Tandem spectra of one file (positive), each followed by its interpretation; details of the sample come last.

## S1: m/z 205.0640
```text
76.0221 = 3%,
84.0450 = 4%,
85.0112 = 33% [C4H5S+],
85.0289 = 36% [C4H5O2+],
91.0545 = 3%,
100.0760 = 3%,
102.0376 = 100% [C4H8NS+],
102.0553 = 57% [C4H8NO2+],
103.0411 = 5%,
114.0916 = 13% [C6H12NO+ loss of CHNO2S],
116.0167 = 14% [C4H6NOS+ loss of C3H7NO2],
138.0549 = 4%,
144.0113 = 4%,
145.0495 = 6%,
149.0709 = 12%,
158.1173 = 5%,
162.0217 = 5% [C5H8NO3S+ loss of C2H5N],
178.9998 = 4%,
188.0376 = 15% [C7H10NO3S+ loss of NH3],
188.1280 = 4%,
199.9898 = 6%,
205.0641 = 27% [C7H13N2O3S+ precursor]
```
Ion C7H13N2O3S+, likely [M+H]+ of C7H12N2O3S; structure open. (p = 0.83). Elutes at 0.5 min.
Chance of each structure for C7H12N2O3S [M+H]+: 2-[(2-methyl-1,3-thiazolidine-4-carbonyl)amino]acetic acid, CC1NC(C(=O)NCC(=O)O)CS1, p=0.32; other, p=0.68

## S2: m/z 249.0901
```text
84.0458 = 6% [C4H6NO+],
85.0112 = 36% [C4H5S+],
85.0298 = 7% [C4H5O2+],
100.0760 = 5% [C5H10NO+],
102.0376 = 100% [C4H8NS+],
102.0554 = 17% [C4H8NO2+],
103.0413 = 5%,
114.0916 = 10% [C6H12NO+],
115.0964 = 5%,
116.0723 = 6%,
118.0864 = 7% [C5H12NO2+],
120.0657 = 60% [C4H10NO3+],
130.0499 = 19% [C5H8NO3+],
138.0568 = 8%,
146.0811 = 19% [C6H12NO3+],
148.0426 = 6% [C5H10NO2S+],
160.0448 = 6%,
188.0405 = 5%,
200.0448 = 5%,
203.0517 = 9%,
231.0835 = 13%,
249.0903 = 45% [C9H17N2O4S+ precursor]
```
Ion C9H17N2O4S+, likely [M+H]+ of C9H16N2O4S; structure open. (p = 0.97). Elutes at 0.5 min.
Chance of each structure for C9H16N2O4S [M+H]+: CC1NC(C(=O)NC(C(=O)O)C(C)O)CS1 (in silico), p=0.15; CC(O)C(NC(=O)C1CC(S)CN1)C(=O)O (in silico), p=0.03; other, p=0.82

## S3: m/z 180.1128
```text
111.9686 = 17%,
114.0916 = 33% [C6H12NO+ loss of C3H2N2],
116.9665 = 17%,
119.0493 = 18% [C8H7O+ loss of CH7N3],
121.0776 = 11% [C7H9N2+ loss of C2H5NO],
123.0442 = 35% [C5H5N3O+•],
123.0933 = 41%,
130.9819 = 41%,
135.0918 = 16% [C8H11N2+ loss of CH3NO],
136.0757 = 90% [C8H10NO+ loss of CH4N2],
138.0680 = 12%,
138.0930 = 8% [C8H12NO+ loss of CH2N2],
147.0459 = 18%,
149.0709 = 50% [C8H9N2O+ loss of CH5N],
158.9767 = 33%,
159.0130 = 58%,
163.0865 = 100% [C9H11N2O+ loss of NH3],
164.0925 = 10%,
165.0546 = 43%,
174.9875 = 25%,
176.9770 = 11%,
180.1134 = 30% [C9H14N3O+ precursor]
```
Ion formula C9H14N3O+; adduct and structure open. (p = 0.92). Elutes at 0.5 min.

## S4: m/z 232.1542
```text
84.0449 = 1%,
85.0289 = 100% [C4H5O2+],
86.0322 = 5%,
114.0374 = 1%,
114.0916 = 3%,
128.0706 = 2%,
130.0322 = 2%,
130.0862 = 2%,
144.1017 = 3% [C7H14NO2+ loss of C4H8O2],
169.0610 = 1%,
171.0653 = 1%,
173.0808 = 20% [C8H13O4+ loss of C3H9N],
174.0841 = 2%,
232.1541 = 47% [C11H22NO4+ precursor]
```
Lipid CAR 4:0 (C11H21NO4, [M+H]+), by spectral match. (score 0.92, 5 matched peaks). Elutes at 0.7 min.

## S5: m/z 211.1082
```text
81.0705 = 3%,
83.0860 = 22% [C6H11+],
106.0654 = 4% [C7H8N+],
112.1123 = 100% [C7H14N+ loss of C3HNO3],
113.1157 = 3%,
121.0762 = 5% [C7H9N2+ loss of C3H6O3],
123.0918 = 16% [C7H11N2+ loss of C3H4O3],
124.0759 = 4%,
124.0953 = 3%,
130.1227 = 100%,
131.1261 = 3%,
149.0708 = 15% [C8H9N2O+ loss of C2H6O2],
149.1073 = 30% [C9H13N2+ loss of CH2O3],
150.1107 = 3%,
166.0735 = 6%,
167.0365 = 4%,
167.0816 = 4% [C8H11N2O2+ loss of C2H4O],
167.1179 = 4% [C9H15N2O+ loss of CO2],
175.0866 = 15% [C10H11N2O+ loss of 2 H2O],
193.0971 = 31% [C10H13N2O2+ loss of H2O],
194.1003 = 4%,
211.1082 = 32% [C10H15N2O3+ precursor]
```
Ion C10H15N2O3+, likely [M+H]+ of C10H14N2O3; structure open. (p = 0.97). Elutes at 2.9 min.

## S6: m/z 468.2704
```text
83.0861 = 15% [C6H11+],
84.0813 = 2%,
87.0446 = 1%,
89.0602 = 6% [C4H9O2+],
114.0916 = 100% [C6H12NO+],
115.0949 = 7%,
133.0858 = 3%,
149.0710 = 1%,
158.1176 = 12% [C8H16NO2+],
159.1210 = 1%,
176.1282 = 4%,
177.1124 = 1%,
193.0971 = 3%,
237.0868 = 4%,
324.1915 = 10% [C16H26N3O4+],
325.1958 = 2%,
350.1714 = 2%,
368.1811 = 24% [C17H26N3O6+],
369.1844 = 6%,
450.2593 = 9% [C23H36N3O6+ loss of H2O],
451.2626 = 4%,
468.2698 = 52% [C23H38N3O7+ precursor]
```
Ion C23H38N3O7+, likely [M+H]+ of C23H37N3O7; structure open. Class: Benzene and substituted derivatives. (p = 0.93). Elutes at 3.1 min.

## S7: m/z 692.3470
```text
83.0496 = 6% [C5H7O+],
87.0921 = 11%,
89.1077 = 10%,
111.0442 = 15% [C6H7O2+],
127.0754 = 4% [C7H11O2+],
129.0547 = 3%,
155.0701 = 100%,
156.0735 = 7%,
173.0807 = 25% [C8H13O4+],
174.0838 = 2%,
199.0962 = 3%,
217.1068 = 34% [C10H17O5+],
218.1102 = 3%,
261.1328 = 5% [C12H21O6+],
389.1800 = 5% [C18H29O9+],
433.2067 = 5% [C20H33O10+],
605.2796 = 8% [C28H45O14+ loss of C4H9NO],
606.2848 = 2%,
649.3056 = 48% [C30H49O15+ loss of C2H5N],
650.3091 = 17%,
651.3115 = 3%,
692.3466 = 3% [C32H54NO15+ precursor]
```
Ion formula C32H54NO15+; adduct and structure open. Another ion of the same compound would help confirm this. (p = 0.91). Elutes at 4.9 min.

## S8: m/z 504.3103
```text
81.0705 = 20% [C6H9+],
89.0612 = 18%,
93.0703 = 18% [C7H9+],
95.0859 = 17% [C7H11+],
103.0757 = 63% [C5H11O2+],
111.0456 = 13% [C6H7O2+],
114.0928 = 12% [C6H12NO+],
121.1028 = 12%,
123.0805 = 40% [C8H11O+],
127.0754 = 41% [C7H11O2+],
129.0910 = 59% [C7H13O2+],
133.0875 = 11%,
147.1035 = 14% [C10H13N+•],
155.0702 = 59%,
173.0806 = 17% [C8H13O4+],
217.1066 = 40%,
285.0100 = 24%,
315.1397 = 11%,
332.2939 = 15% [C22H38NO+],
363.2889 = 100% [C23H39O3+],
364.2920 = 35%,
411.2269 = 18%
```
Level 3: LPE 20:3 | C25H46NO7P | [M+H]+. The chain is known only by its carbons and double bonds. Elutes at 6.0 min.

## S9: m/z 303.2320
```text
81.0713 = 6% [C6H9+],
95.0861 = 7% [C7H11+],
105.0714 = 4% [C8H9+],
107.0859 = 6% [C8H11+],
109.1029 = 4%,
119.0872 = 6%,
121.1015 = 4% [C9H13+],
133.1013 = 5% [C10H13+],
135.1187 = 4%,
161.1330 = 4% [C12H17+],
173.1349 = 4%,
175.1485 = 4% [C13H19+],
199.1481 = 6% [C15H19+],
201.1638 = 5% [C15H21+],
213.1635 = 3% [C16H21+ loss of C4H10O2],
215.1796 = 5% [C16H23+ loss of C4H8O2],
229.1589 = 4% [C16H21O+ loss of C4H10O],
257.2262 = 7% [C19H29+ loss of CH2O2],
267.2110 = 6% [C20H27+ loss of 2 H2O],
285.2210 = 39% [C20H29O+ loss of H2O],
286.2244 = 11%,
303.2315 = 100% [C20H31O2+ precursor]
```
Ion formula C20H31O2+; adduct and structure open. (p = 1.00). Elutes at 6.4 min.

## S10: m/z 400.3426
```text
81.0704 = 1%,
83.0861 = 1%,
85.0289 = 100% [C4H5O2+],
85.1018 = 1%,
86.0323 = 5%,
89.0602 = 3%,
95.0860 = 1%,
103.0756 = 3%,
109.1016 = 1%,
123.0918 = 2%,
133.0860 = 2%,
144.1019 = 3%,
147.1018 = 1%,
155.0702 = 1%,
162.0193 = 3%,
239.2366 = 3%,
296.2941 = 2%,
297.2990 = 1%,
341.2683 = 7% [C20H37O4+ loss of C3H9N],
342.2720 = 2%,
400.3419 = 58% [C23H46NO4+ precursor]
```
CAR 16:0, C23H45NO4, [M+H]+; acylcarnitine by its class-specific fragments. The spectrum gives chain length, not branching or attachment site. Elutes at 6.5 min.

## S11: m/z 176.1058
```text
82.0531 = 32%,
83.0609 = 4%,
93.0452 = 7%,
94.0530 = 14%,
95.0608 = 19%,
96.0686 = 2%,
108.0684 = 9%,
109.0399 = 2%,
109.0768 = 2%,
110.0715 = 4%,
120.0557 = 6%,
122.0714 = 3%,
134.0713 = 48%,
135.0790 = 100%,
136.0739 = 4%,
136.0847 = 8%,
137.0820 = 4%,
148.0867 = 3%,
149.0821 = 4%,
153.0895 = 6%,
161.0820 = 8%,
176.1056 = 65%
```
No confident match or formula. Elutes at 10.5 min.

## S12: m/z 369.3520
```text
81.0705 = 32% [C6H9+],
83.0861 = 15% [C6H11+],
85.0774 = 11%,
93.0705 = 12% [C7H9+],
95.0860 = 39% [C7H11+],
97.1016 = 11% [C7H13+],
107.0861 = 13% [C8H11+],
109.1015 = 36% [C8H13+],
111.1174 = 12% [C8H15+],
119.0856 = 12% [C9H11+],
121.1012 = 17% [C9H13+],
123.1171 = 17% [C9H15+],
133.1016 = 19% [C10H13+],
135.1169 = 43% [C10H15+],
147.1168 = 69% [C11H15+],
149.1326 = 22% [C11H17+],
161.1323 = 48% [C12H17+],
175.1480 = 21% [C13H19+],
203.1791 = 11% [C15H23+],
243.2143 = 14%,
259.2425 = 12% [C19H31+],
369.3515 = 100% [C27H45+ precursor]
```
Ion formula C27H45+; adduct and structure open. (p = 1.00). Elutes at 10.6 min.

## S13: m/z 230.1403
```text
107.0607 = 4% [C6H7N2+],
109.0774 = 2% [C6H9N2+],
110.0718 = 3% [C5H8N3+],
122.0729 = 2% [C6H8N3+],
124.0873 = 4% [C6H10N3+],
147.0683 = 2%,
148.0869 = 24% [C8H10N3+ loss of C4H6N2],
149.0723 = 4%,
149.0836 = 4% [C7H9N4+ loss of C5H7N],
163.1002 = 2%,
165.0105 = 2%,
167.0087 = 2%,
172.0864 = 4% [C10H10N3+ loss of C2H6N2],
184.8889 = 9%,
187.0977 = 3% [C10H11N4+ loss of C2H5N],
188.0949 = 4% [C9H10N5+ loss of C3H6],
188.1082 = 3%,
189.1136 = 15% [C10H13N4+ loss of C2H3N],
190.0990 = 4%,
190.1106 = 2% [C9H12N5+ loss of C3H4],
213.1142 = 3% [C12H13N4+ loss of NH3],
230.1399 = 100% [C12H16N5+ precursor]
```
Ion formula C12H16N5+; adduct and structure open. (p = 0.94). Elutes at 10.8 min.

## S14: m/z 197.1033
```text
84.9601 = 9%,
95.0618 = 6% [C5H7N2+],
96.0570 = 6%,
100.0762 = 6% [C5H10NO+ loss of C3H3N3O],
113.0825 = 47% [C4H9N4+ loss of C4H4O2],
113.9639 = 25%,
114.9665 = 4%,
115.9643 = 20%,
126.9554 = 8%,
131.9742 = 17%,
133.9751 = 12%,
137.0822 = 72% [C6H9N4+ loss of C2H4O2],
138.0679 = 4%,
138.0873 = 5%,
144.9667 = 7%,
151.9622 = 4%,
153.1133 = 9% [C7H13N4+ loss of CO2],
155.0927 = 46% [C6H11N4O+ loss of C2H2O],
156.9683 = 4%,
179.0927 = 100% [C8H11N4O+ loss of H2O],
180.0965 = 10%,
197.1032 = 16% [C8H13N4O2+ precursor]
```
Ion C8H13N4O2+, likely [M+H]+ of C8H12N4O2; structure open. (p = 0.91). Elutes at 11.1 min.

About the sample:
Species: Homo sapiens
Acquired on: Q Exactive
Study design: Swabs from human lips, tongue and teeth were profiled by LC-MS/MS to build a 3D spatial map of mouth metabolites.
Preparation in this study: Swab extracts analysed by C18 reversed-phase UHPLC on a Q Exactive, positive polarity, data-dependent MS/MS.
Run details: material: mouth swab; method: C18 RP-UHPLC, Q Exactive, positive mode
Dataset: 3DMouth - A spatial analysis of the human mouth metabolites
